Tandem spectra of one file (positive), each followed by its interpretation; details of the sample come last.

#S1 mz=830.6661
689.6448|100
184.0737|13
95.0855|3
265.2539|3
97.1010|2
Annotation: Ion formula C47H93NO8P+; adduct and structure open. Class: Glycerophospholipids.

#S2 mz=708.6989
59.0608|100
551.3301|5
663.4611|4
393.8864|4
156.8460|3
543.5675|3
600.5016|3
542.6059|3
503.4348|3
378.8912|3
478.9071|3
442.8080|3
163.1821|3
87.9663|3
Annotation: Unassigned.

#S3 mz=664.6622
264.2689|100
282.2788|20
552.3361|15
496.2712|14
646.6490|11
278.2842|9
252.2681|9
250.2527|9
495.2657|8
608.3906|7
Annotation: Cer 18:1;O2/25:0, C43H85NO3, [M+H]+; ceramide by its class-specific fragments. Double-bond positions are not determined.

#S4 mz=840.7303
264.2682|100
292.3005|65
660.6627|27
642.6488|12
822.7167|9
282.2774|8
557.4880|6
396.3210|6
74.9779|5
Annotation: HexCer 44:1;O2, C50H97NO8, [M+H]+; hexosylceramide by its class-specific fragments. Sum composition; the individual chains are not resolved.

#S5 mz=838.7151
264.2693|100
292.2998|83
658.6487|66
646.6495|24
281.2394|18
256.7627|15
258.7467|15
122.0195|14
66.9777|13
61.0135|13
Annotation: [M+H]+ of HexCer 44:2;O2, C50H95NO8 (rule-based lipid annotation). Only the total of carbons and double bonds is known.

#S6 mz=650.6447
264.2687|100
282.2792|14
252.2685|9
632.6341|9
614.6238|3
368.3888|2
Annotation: Cer 18:1;O2/24:0, C42H83NO3, [M+H]+; ceramide by its class-specific fragments.

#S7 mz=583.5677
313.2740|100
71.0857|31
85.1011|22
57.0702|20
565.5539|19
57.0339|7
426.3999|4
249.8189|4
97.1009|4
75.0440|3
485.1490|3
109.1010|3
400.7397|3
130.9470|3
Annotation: Assigned ions: 313.2740 C19H37O3+, 85.1011 C6H13+, 71.0857 C5H11+, 57.0702 C4H9+. Ion formula C37H75O4+; adduct and structure open. Class: Glycerolipids.

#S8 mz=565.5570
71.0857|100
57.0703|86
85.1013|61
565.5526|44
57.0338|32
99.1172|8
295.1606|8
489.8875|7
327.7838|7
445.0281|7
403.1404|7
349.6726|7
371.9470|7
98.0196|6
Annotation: Ion formula C37H73O3+; adduct and structure open. This ion alone may not settle the call.

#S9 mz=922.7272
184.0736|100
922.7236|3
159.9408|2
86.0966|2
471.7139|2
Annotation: Fragments are those of a phosphatidylcholine. Mass fits PC 46:4, C54H100NO8P, as [M+H]+.

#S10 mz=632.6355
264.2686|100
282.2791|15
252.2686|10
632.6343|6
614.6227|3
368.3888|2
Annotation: Fragments are those of a ceramide. Mass fits Cer 18:1;O2/24:0, C42H83NO3, as [M+H-H2O]+. Double-bond positions are not determined.

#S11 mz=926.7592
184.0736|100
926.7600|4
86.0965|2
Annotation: [M+H]+ of PC 46:2, C54H104NO8P.

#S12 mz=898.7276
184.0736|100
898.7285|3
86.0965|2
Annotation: Ion C52H101NO8P+, likely [M+H]+ of C52H100NO8P; structure open. Class: Glycerophospholipids.

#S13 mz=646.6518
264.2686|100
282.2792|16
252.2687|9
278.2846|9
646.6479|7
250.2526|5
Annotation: Level 3: Cer 18:1;O2/25:0 | C43H85NO3 | [M+H-H2O]+. Double-bond positions are not determined.

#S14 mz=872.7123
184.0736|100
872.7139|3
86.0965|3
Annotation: Ion C50H99NO8P+, likely [M+H]+ of C50H98NO8P; structure open.

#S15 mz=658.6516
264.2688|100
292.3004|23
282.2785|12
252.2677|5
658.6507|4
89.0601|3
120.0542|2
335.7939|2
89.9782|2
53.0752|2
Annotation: Fragments are those of a ceramide. Mass fits Cer 18:1;O2/26:1, C44H85NO3, as [M+H-H2O]+.

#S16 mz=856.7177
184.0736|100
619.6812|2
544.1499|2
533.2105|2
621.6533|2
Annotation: Level 3: PC O-42:2 | C50H98NO7P | [M+H]+.

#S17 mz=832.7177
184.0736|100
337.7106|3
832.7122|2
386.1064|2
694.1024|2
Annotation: Level 3: PC O-40:0 | C48H98NO7P | [M+H]+. Only the total of carbons and double bonds is known.

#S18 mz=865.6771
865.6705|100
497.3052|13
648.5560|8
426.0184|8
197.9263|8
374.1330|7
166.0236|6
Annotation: No confident match or formula.

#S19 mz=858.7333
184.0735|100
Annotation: [M+H]+ of PC O-42:1, C50H100NO7P (rule-based lipid annotation).

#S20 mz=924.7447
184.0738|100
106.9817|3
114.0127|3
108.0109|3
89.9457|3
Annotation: PC 46:3, C54H102NO8P, [M+H]+; phosphatidylcholine by its class-specific fragments. Only the total of carbons and double bonds is known.

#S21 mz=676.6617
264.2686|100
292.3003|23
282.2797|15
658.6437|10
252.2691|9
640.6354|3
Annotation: ceramide; Cer 18:1;O2/26:1; C44H85NO3; [M+H]+.

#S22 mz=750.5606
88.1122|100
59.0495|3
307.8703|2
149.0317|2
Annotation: Unknown.

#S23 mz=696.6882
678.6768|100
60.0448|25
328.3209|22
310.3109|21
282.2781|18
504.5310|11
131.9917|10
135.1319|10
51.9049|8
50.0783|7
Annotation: Ion C44H90NO4+, likely [M+H]+ of C44H89NO4; structure open.

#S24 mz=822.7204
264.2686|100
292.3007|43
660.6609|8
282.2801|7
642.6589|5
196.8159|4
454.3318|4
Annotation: Ion C50H96NO7+, likely [M+H-H2O]+ of C50H97NO8; structure open. Class: Sphingolipids.

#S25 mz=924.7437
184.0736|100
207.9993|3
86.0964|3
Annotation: Level 3: PC 46:3 | C54H102NO8P | [M+H]+.

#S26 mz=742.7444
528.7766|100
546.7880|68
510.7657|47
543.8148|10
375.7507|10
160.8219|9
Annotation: Unknown.

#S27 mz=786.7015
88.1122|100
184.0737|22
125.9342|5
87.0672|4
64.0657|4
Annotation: Unassigned.

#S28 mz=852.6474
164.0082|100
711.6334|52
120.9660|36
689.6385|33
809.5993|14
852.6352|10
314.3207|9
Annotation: Ion C47H92NNaO8P+, likely [M+Na]+ of C47H92NO8P; structure open.

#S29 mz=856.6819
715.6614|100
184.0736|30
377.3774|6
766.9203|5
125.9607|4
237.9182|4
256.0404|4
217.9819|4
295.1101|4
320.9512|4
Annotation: Main product ions: 715.6614 C47H87O4+, 377.3774 C26H49O+, 184.0736 C5H15NO4P+. Ion formula C49H95NO8P+; adduct and structure open. Class: Glycerophospholipids.

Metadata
Sample origin: Homo sapiens
MS platform: Thermo Q Exactive Orbitrap
Preparation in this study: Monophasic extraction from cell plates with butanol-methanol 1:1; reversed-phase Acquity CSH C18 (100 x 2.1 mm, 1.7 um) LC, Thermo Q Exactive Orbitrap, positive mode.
Extract: butanol-methanol 1:1
Strain: 22Rv1
Material: prostate cancer cells
Genotype: THEM6 knockout 1 (CRISPR)
This injection: condition: 22rv1_T6_KO1
Study: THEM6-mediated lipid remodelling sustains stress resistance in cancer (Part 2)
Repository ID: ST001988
